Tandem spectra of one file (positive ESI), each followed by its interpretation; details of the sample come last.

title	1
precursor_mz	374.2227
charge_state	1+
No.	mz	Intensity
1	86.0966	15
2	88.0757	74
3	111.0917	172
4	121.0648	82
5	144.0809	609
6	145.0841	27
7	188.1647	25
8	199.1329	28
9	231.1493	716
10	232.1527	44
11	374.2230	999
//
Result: Composition C24H28N3O+; not identified further. Likely class: Indoles and derivatives. (p = 0.98). Observed at 4.1 min.
Peak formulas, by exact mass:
- 374.2230 C24H28N3O+ precursor
- 231.1493 C14H19N2O+
- 144.0809 C10H10N+
- 121.0648 C8H9O+
- 111.0917 C6H11N2+
- 88.0757 C4H10NO+

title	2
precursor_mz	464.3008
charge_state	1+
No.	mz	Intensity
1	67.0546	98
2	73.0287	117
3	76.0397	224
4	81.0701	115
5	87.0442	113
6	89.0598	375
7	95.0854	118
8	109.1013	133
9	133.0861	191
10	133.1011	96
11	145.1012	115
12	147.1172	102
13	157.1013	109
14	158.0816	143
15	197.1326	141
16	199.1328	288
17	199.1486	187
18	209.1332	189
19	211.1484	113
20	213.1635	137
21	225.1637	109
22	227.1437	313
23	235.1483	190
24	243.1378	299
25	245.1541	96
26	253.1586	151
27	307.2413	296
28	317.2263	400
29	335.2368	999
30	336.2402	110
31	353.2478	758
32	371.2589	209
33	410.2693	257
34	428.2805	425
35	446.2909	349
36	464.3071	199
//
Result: Level 3: related to the [M+H]+ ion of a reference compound, CC(CCC(=O)OCCN)C1CCC2C3C(O)CC4CC(O)CCC4(C)C3CC(=O)C12C, with +O -H2 (+13.9793 Da). So [M+H]+ of C26H41NO6. Treat the relationship as a lead only. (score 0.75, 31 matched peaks). Observed at 4.2 min.
Peak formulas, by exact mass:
- 446.2909 C26H40NO5+ (loss of H2O)
- 428.2805 C26H38NO4+ (loss of 2 H2O)
- 410.2693 C26H36NO3+ (loss of 3 H2O)
- 371.2589 C24H35O3+ (loss of C2H7NO3)
- 353.2478 C24H33O2+
- 335.2368 C24H31O+
- 317.2263 C24H29+
- 307.2413 C23H31+
- 253.1586 C18H21O+
- 245.1541 C16H21O2+
- 243.1378 C16H19O2+
- 227.1437 C16H19O+
- 225.1637 C17H21+
- 213.1635 C16H21+
- 211.1484 C16H19+
- 199.1486 C15H19+
- 197.1326 C15H17+
- 158.0816 C7H12NO3+
- 157.1013 C12H13+
- 147.1172 C11H15+
- 109.1013 C8H13+
- 95.0854 C7H11+
- 76.0397 C2H6NO2+

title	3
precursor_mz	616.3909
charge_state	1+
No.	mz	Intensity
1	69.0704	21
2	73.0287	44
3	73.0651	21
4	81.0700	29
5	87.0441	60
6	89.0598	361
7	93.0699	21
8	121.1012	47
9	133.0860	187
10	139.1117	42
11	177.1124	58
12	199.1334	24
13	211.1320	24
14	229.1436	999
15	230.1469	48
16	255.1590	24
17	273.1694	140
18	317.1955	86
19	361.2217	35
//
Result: Ion C28H58NO13+, likely [M+NH4]+ of C28H54O13; structure open. (p = 0.96). Observed at 4.4 min.
Peak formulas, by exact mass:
- 317.1955 C16H29O6+
- 273.1694 C14H25O5+
- 229.1436 C12H21O4+
- 177.1124 C8H17O4+
- 139.1117 C9H15O+
- 121.1012 C9H13+
- 89.0598 C4H9O2+
- 87.0441 C4H7O2+
- 73.0287 C3H5O2+
Structure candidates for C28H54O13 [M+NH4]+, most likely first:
- O=C(CCCCCCCCC(=O)OCCOCCOCCOCCOCCO)OCCOCCOCCOCCO (in silico): 9%
- O=C(O)CCCCCCCCC(=O)OCCOCCOCCOCCOCCOCCOCCOCCOCCO (in silico): 7%
- other: 84%

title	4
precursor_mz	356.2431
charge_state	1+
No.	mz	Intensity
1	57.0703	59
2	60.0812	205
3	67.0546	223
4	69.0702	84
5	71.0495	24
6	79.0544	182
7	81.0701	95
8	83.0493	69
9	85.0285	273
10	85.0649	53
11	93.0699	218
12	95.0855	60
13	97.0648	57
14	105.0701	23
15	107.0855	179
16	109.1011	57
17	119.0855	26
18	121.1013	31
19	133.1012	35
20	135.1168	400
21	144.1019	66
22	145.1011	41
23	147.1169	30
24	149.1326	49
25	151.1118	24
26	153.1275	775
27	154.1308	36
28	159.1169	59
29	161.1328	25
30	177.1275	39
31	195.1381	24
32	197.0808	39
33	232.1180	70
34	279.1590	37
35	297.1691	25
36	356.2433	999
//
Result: Ion C19H34NO5+, likely [M+H]+ of C19H33NO5; structure open. (p = 0.93). Observed at 4.4 min.
Peak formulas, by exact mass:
- 356.2433 C19H34NO5+ precursor
- 279.1590 C16H23O4+ (loss of C3H11NO)
- 232.1180 C10H18NO5+
- 197.0808 C10H13O4+
- 177.1275 C12H17O+
- 159.1169 C12H15+
- 153.1275 C10H17O+
- 149.1326 C11H17+
- 145.1011 C11H13+
- 144.1019 C7H14NO2+
- 135.1168 C10H15+
- 109.1011 C8H13+
- 107.0855 C8H11+
- 97.0648 C6H9O+
- 95.0855 C7H11+
- 93.0699 C7H9+
- 85.0649 C5H9O+
- 85.0285 C4H5O2+
- 83.0493 C5H7O+
- 81.0701 C6H9+
- 79.0544 C6H7+
- 69.0702 C5H9+
- 67.0546 C5H7+
- 60.0812 C3H10N+
- 57.0703 C4H9+

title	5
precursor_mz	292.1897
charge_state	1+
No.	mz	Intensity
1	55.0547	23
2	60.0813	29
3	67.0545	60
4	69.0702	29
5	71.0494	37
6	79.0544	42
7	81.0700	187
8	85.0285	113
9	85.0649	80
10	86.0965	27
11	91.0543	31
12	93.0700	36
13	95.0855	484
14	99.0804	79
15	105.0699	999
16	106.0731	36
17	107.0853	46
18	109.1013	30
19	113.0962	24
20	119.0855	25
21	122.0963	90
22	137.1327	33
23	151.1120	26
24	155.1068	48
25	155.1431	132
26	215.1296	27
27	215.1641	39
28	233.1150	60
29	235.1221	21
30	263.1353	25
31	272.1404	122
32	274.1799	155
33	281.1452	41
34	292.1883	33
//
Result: Ion C17H26NO3+, likely [M+H]+ of C17H25NO3; structure open. (p = 0.72). Observed at 4.4 min.
Peak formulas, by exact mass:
- 292.1883 C17H26NO3+ precursor
- 274.1799 C17H24NO2+ (loss of H2O)
- 155.1431 C10H19O+
- 155.1068 C9H15O2+
- 122.0963 C8H12N+
- 107.0853 C8H11+
- 105.0699 C8H9+
- 99.0804 C6H11O+
- 95.0855 C7H11+
- 85.0649 C5H9O+
- 85.0285 C4H5O2+
- 81.0700 C6H9+
- 79.0544 C6H7+
- 67.0545 C5H7+

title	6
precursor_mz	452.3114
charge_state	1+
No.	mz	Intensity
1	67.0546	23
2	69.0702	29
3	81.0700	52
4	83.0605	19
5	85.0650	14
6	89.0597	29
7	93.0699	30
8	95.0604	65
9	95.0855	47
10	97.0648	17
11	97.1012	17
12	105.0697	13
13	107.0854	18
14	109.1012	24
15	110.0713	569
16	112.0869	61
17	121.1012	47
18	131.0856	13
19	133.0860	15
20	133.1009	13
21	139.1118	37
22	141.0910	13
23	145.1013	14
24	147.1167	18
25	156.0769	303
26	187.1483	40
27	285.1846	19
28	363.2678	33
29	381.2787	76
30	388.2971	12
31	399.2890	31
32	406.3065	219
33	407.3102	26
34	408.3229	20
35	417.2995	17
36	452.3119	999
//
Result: Ion C24H42N3O5+, likely [M+H]+ of C24H41N3O5; structure open. Likely class: Carboxylic acids and derivatives. (p = 0.88). Observed at 4.5 min.
Peak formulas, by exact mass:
- 452.3119 C24H42N3O5+ precursor
- 406.3065 C23H40N3O3+ (loss of CH2O2)
- 381.2787 C24H35N3O+•
- 187.1483 C14H19+
- 156.0769 C6H10N3O2+
- 139.1118 C9H15O+
- 121.1012 C9H13+
- 112.0869 C5H10N3+
- 110.0713 C5H8N3+
- 109.1012 C8H13+
- 95.0855 C7H11+
- 95.0604 C5H7N2+
- 93.0699 C7H9+
- 81.0700 C6H9+
- 69.0702 C5H9+
Structure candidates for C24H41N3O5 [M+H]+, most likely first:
- O=C(O)CCCCCCCCCCCCCCCCC(=O)NC(Cc1cnc[nH]1)C(=O)O (in silico): 9%
- O=C(CCCCCCCC1OC1CCCCCCCCO)NC(Cc1cnc[nH]1)C(=O)O (in silico): 5%
- other: 86%

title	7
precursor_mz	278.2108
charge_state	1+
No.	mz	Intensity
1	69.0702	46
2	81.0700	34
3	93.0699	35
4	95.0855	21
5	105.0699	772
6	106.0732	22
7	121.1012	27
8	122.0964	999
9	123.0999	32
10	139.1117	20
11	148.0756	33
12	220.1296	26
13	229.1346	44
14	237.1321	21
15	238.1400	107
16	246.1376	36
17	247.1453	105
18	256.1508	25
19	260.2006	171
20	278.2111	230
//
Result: Ion C17H28NO2+, likely [M+H]+ of C17H27NO2; structure open. Likely class: Fatty Acyls. (p = 0.94). Observed at 4.5 min.
Peak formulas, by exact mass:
- 278.2111 C17H28NO2+ precursor
- 260.2006 C17H26NO+ (loss of H2O)
- 122.0964 C8H12N+
- 105.0699 C8H9+
- 69.0702 C5H9+

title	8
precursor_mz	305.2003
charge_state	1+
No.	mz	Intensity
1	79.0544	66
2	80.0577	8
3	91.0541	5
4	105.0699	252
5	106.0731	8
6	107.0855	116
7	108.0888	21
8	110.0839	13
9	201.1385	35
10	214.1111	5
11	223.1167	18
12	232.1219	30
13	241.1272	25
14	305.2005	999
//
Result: Composition C21H25N2+; not identified further. (p = 1.00). Observed at 4.6 min.
Peak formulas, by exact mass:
- 305.2005 C21H25N2+ precursor
- 201.1385 C13H17N2+
- 107.0855 C8H11+
- 105.0699 C8H9+
- 79.0544 C6H7+

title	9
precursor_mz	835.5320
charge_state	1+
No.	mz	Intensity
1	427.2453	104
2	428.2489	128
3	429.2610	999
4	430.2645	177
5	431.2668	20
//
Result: Composition C48H76NaO10+; not identified further. Likely class: Steroids and steroid derivatives. (p = 1.00). Observed at 4.6 min.
Peak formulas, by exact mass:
- 429.2610 C24H38NaO5+
- 427.2453 C24H36NaO5+

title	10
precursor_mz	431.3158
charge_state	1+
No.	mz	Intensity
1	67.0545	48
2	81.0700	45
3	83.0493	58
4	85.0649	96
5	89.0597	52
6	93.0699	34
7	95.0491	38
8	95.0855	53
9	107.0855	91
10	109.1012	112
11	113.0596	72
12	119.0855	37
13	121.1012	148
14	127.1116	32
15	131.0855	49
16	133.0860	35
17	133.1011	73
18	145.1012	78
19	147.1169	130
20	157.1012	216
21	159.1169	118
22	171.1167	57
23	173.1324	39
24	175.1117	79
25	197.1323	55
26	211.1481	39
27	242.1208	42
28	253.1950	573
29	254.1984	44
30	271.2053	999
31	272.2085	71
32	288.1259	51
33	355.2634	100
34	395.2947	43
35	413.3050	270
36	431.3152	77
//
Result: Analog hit: diosgenin | CC1CCC2(OC1)OC1CC3C4CC=C5CC(O)CCC5(C)C4CCC3(C)C1C2C | [M+H]+ | delta +15.9949 | +O. Ion C27H43O4+, neutral C27H42O4. Probably an extra oxygen (hydroxylated or oxidized form); the site is not known. The formula is firmer than the structure. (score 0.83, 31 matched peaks). Observed at 4.7 min.
Peak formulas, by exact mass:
- 431.3152 C27H43O4+ precursor
- 271.2053 C19H27O+
- 253.1950 C19H25+
- 211.1481 C16H19+
- 197.1323 C15H17+
- 175.1117 C12H15O+
- 173.1324 C13H17+
- 171.1167 C13H15+
- 159.1169 C12H15+
- 157.1012 C12H13+
- 147.1169 C11H15+
- 145.1012 C11H13+
- 131.0855 C10H11+
- 121.1012 C9H13+
- 119.0855 C9H11+
- 109.1012 C8H13+
- 107.0855 C8H11+
- 95.0855 C7H11+
- 95.0491 C6H7O+
- 93.0699 C7H9+
- 81.0700 C6H9+

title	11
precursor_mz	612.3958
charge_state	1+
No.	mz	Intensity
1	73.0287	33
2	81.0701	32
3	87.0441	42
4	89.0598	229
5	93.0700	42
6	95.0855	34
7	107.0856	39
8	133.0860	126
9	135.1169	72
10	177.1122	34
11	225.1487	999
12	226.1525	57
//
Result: Ion C29H58NO12+, likely [M+NH4]+ of C29H54O12; structure open. (p = 0.99). Observed at 4.8 min.
Peak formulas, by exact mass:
- 225.1487 C13H21O3+
- 135.1169 C10H15+
- 93.0700 C7H9+
- 89.0598 C4H9O2+
- 87.0441 C4H7O2+

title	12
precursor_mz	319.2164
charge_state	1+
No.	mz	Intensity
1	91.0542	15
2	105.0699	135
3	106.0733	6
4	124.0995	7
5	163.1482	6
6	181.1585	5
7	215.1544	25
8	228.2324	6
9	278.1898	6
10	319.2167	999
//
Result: Composition C22H27N2+; not identified further. (p = 0.92). Observed at 4.8 min.
Peak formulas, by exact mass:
- 319.2167 C22H27N2+ precursor
- 278.1898 C20H24N+ (loss of C2H3N)
- 215.1544 C14H19N2+
- 163.1482 C12H19+
- 105.0699 C8H9+
- 91.0542 C7H7+

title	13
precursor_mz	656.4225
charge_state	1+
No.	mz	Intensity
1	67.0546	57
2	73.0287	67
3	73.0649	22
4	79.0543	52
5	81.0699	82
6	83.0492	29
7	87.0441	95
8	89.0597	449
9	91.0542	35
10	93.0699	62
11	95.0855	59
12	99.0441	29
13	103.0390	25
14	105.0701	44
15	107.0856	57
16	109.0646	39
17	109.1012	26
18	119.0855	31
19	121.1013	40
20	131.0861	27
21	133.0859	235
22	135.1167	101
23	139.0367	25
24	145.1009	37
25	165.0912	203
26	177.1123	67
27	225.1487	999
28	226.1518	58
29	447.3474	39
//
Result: Ion C31H62NO13+, likely [M+NH4]+ of C31H58O13; structure open. (p = 0.99). Observed at 4.8 min.
Peak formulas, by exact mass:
- 225.1487 C13H21O3+
- 177.1123 C8H17O4+
- 165.0912 C10H13O2+
- 135.1167 C10H15+
- 107.0856 C8H11+
- 105.0701 C8H9+
- 95.0855 C7H11+
- 93.0699 C7H9+
- 89.0597 C4H9O2+
- 87.0441 C4H7O2+
- 81.0699 C6H9+
- 79.0543 C6H7+
- 73.0287 C3H5O2+
- 67.0546 C5H7+

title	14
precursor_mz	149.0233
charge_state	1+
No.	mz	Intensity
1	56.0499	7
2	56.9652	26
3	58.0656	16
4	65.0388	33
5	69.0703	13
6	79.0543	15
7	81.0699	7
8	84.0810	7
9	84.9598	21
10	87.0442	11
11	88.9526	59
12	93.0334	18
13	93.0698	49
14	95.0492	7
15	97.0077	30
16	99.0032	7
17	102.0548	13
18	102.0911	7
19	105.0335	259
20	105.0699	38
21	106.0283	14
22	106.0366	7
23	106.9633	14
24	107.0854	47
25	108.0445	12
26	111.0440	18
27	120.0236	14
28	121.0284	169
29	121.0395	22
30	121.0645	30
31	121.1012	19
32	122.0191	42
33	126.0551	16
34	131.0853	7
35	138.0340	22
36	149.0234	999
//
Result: Composition C8H5O3+; not identified further. (p = 0.98). Observed at 4.9 min.
Peak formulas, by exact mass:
- 149.0234 C8H5O3+ precursor
- 121.0284 C7H5O2+ (loss of CO)
- 105.0335 C7H5O+ (loss of CO2)
- 93.0334 C6H5O+ (loss of C2O2)
- 65.0388 C5H5+ (loss of C3O3)

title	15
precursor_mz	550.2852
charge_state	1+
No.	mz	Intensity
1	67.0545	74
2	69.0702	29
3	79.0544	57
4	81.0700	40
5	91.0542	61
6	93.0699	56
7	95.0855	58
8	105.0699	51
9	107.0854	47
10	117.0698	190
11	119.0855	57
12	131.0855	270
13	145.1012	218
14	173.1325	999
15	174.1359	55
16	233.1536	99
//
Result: Ion C25H44NO12+, likely [M+NH4]+ of C25H40O12; structure open. (p = 0.79). Observed at 5.4 min.
Peak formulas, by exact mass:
- 233.1536 C15H21O2+
- 173.1325 C13H17+
- 145.1012 C11H13+
- 131.0855 C10H11+
- 119.0855 C9H11+
- 117.0698 C9H9+
- 107.0854 C8H11+
- 105.0699 C8H9+
- 95.0855 C7H11+
- 93.0699 C7H9+
- 91.0542 C7H7+
- 81.0700 C6H9+
- 79.0544 C6H7+
- 67.0545 C5H7+

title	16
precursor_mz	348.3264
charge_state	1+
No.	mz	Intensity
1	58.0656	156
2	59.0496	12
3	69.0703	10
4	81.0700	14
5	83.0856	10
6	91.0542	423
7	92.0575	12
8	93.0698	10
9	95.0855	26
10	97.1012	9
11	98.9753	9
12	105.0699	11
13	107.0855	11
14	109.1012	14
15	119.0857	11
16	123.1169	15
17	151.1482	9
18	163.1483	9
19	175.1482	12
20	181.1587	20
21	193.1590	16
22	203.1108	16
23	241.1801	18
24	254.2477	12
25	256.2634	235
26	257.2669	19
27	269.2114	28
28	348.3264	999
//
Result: Ion C23H42NO+, likely [M]+ of C23H42NO; structure open. Likely class: Benzene and substituted derivatives. (p = 0.90). Observed at 5.5 min.
Peak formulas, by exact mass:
- 348.3264 C23H42NO+ precursor
- 256.2634 C16H34NO+ (loss of C7H8)
- 181.1587 C12H21O+
- 95.0855 C7H11+
- 91.0542 C7H7+
- 58.0656 C3H8N+
Structure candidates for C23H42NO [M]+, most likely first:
- CCCCCCCCCCCCC(O)C[N+](C)(C)Cc1ccccc1 (in silico): 8%
- CC(O)CCCCCCCCCCCC[N+](C)(C)Cc1ccccc1 (in silico): 3%
- other: 89%

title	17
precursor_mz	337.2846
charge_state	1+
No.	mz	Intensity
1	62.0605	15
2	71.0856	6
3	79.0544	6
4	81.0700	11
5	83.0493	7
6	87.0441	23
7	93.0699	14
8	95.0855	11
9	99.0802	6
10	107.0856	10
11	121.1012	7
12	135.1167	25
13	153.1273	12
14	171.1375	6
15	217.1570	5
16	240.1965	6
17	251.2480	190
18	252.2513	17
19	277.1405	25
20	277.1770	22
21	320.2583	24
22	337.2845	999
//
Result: Tentative composition C20H37N2O2+. (p = 0.51). Observed at 5.7 min.
Peak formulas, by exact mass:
- 337.2845 C20H37N2O2+ precursor
- 320.2583 C20H34NO2+ (loss of NH3)
- 251.2480 C16H31N2+ (loss of C4H6O2)
- 153.1273 C10H17O+
- 135.1167 C10H15+
- 107.0856 C8H11+
- 95.0855 C7H11+
- 93.0699 C7H9+
- 87.0441 C4H7O2+
- 81.0700 C6H9+
- 62.0605 C2H8NO+

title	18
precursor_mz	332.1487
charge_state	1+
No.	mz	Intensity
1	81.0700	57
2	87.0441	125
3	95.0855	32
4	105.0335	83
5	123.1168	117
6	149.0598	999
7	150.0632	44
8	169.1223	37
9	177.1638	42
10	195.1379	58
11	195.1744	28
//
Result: Composition C18H22NO5+; not identified further. (p = 0.95). Observed at 5.7 min.
Peak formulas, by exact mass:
- 195.1379 C12H19O2+
- 149.0598 C9H9O2+
- 123.1168 C9H15+
- 105.0335 C7H5O+
- 87.0441 C4H7O2+
- 81.0700 C6H9+

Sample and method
Species: Homo sapiens
MS platform: Q Exactive
Study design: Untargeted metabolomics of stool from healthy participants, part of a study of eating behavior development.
Clinical group: healthy
Extract: ethanol-water (9:1)
Material: stool
Method: C18 RP-UHPLC, Q Exactive, positive mode
Study: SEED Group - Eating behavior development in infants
